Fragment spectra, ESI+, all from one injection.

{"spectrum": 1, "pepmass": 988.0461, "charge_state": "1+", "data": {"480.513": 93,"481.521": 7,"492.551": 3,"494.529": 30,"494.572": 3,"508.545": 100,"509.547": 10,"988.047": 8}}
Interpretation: Unknown. Eluted at 491 s.

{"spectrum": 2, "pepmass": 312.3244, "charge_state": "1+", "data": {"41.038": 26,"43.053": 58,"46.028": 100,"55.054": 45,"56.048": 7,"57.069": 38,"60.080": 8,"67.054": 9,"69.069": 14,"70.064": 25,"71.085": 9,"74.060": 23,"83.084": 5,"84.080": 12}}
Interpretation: Likely formula C20H41NO ([M+H]+, ion C20H42NO+). Eluted at 418 s.
Peaks:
84.080 C5H10N+
74.060 C3H8NO+
71.085 C5H11+
70.064 C4H8N+
69.069 C5H9+
67.054 C5H7+
60.080 C3H10N+
57.069 C4H9+
55.054 C4H7+
46.028 CH4NO+
43.053 C3H7+
41.038 C3H5+

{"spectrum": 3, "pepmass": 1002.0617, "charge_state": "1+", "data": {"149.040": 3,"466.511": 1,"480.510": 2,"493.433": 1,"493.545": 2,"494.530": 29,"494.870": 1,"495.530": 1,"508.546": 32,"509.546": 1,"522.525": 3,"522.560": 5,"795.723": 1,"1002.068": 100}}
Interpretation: Not annotated. Eluted at 489 s.

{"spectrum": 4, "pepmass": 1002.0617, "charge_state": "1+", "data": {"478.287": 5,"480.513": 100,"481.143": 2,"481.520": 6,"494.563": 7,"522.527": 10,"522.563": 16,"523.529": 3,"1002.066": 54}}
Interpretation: Unassigned. Eluted at 486 s.

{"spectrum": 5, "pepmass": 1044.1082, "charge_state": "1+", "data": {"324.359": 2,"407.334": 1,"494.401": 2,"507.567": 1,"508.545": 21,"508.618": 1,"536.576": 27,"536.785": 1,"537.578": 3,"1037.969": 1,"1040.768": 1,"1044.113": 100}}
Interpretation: No confident match or formula. Eluted at 520 s.

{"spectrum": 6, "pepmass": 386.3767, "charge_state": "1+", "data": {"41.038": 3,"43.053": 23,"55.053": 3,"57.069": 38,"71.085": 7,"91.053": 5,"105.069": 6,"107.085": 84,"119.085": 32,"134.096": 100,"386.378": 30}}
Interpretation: Best ion formula, uncertain: C27H48N+. Eluted at 426 s.
Peaks:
386.378 precursor
134.096 C9H12N+
119.085 C9H11+
107.085 C8H11+
105.069 C8H9+
91.053 C7H7+
71.085 C5H11+
57.069 C4H9+
43.053 C3H7+

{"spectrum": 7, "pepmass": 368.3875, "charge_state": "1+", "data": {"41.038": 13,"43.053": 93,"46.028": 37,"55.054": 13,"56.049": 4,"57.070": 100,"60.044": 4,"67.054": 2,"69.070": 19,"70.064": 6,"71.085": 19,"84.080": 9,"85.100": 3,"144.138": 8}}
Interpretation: Likely formula C24H49NO ([M+H]+, ion C24H50NO+). Eluted at 416 s.
Structure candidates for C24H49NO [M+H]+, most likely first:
2-ethyl-N,N-bis(2-ethylhexyl)hexanamide, CCCCC(CC)CN(CC(CC)CCCC)C(=O)C(CC)CCCC 0.11
not listed 0.89
Peaks:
144.138 C8H18NO+
84.080 C5H10N+
71.085 C5H11+
70.064 C4H8N+
69.070 C5H9+
60.044 C2H6NO+
57.070 C4H9+
55.054 C4H7+
46.028 CH4NO+
43.053 C3H7+
41.038 C3H5+

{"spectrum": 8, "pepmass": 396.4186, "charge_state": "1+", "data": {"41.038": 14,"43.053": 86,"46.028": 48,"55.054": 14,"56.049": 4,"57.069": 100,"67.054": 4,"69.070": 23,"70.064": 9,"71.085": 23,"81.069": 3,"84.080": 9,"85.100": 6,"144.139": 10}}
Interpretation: Likely formula C26H53NO ([M+H]+, ion C26H54NO+). Eluted at 430 s.
Peaks:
144.139 C8H18NO+
85.100 C6H13+
84.080 C5H10N+
71.085 C5H11+
70.064 C4H8N+
69.070 C5H9+
67.054 C5H7+
57.069 C4H9+
55.054 C4H7+
46.028 CH4NO+
43.053 C3H7+
41.038 C3H5+

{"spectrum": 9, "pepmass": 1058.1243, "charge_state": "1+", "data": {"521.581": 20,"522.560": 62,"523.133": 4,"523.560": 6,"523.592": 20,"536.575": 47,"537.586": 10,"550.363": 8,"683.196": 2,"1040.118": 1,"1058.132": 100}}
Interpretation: No confident match or formula. Eluted at 512 s.

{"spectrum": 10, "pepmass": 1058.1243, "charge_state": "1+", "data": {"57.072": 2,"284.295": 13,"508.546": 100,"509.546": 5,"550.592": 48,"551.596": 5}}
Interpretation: No confident match or formula. Eluted at 501 s.

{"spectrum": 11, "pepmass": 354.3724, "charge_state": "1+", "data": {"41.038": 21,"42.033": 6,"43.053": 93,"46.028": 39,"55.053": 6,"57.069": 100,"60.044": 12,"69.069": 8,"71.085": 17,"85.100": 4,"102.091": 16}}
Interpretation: Best ion formula, uncertain: C23H48NO+. Eluted at 409 s.
Peaks:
102.091 C5H12NO+
71.085 C5H11+
69.069 C5H9+
60.044 C2H6NO+
57.069 C4H9+
55.053 C4H7+
46.028 CH4NO+
43.053 C3H7+
42.033 C2H4N+
41.038 C3H5+

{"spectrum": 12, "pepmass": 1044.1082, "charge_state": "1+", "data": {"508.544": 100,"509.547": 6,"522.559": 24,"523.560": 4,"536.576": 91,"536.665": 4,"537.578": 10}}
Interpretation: No confident match or formula. Eluted at 505 s.

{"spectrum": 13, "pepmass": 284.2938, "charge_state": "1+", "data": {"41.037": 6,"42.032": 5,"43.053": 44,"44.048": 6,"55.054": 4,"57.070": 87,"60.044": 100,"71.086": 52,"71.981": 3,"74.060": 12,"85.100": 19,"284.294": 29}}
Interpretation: The ion is C18H38NO+. Eluted at 555 s.
Peaks:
284.294 precursor
85.100 C6H13+ (C12H25NO lost)
74.060 C3H8NO+
71.086 C5H11+
60.044 C2H6NO+
57.070 C4H9+
43.053 C3H7+

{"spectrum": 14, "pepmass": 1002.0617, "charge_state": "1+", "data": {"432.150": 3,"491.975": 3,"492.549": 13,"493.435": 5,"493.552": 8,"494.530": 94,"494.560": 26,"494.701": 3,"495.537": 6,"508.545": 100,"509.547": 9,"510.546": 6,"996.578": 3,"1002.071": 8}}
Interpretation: No confident match or formula. Eluted at 494 s.

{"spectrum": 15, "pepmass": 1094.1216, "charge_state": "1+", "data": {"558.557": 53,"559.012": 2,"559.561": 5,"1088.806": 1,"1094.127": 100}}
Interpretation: Not annotated. Eluted at 511 s.

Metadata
Acquired on: 6540 Q-TOF LC/MS
Run type: blank
Project: Phaeobacter and mutant time series 17 and 72 hours
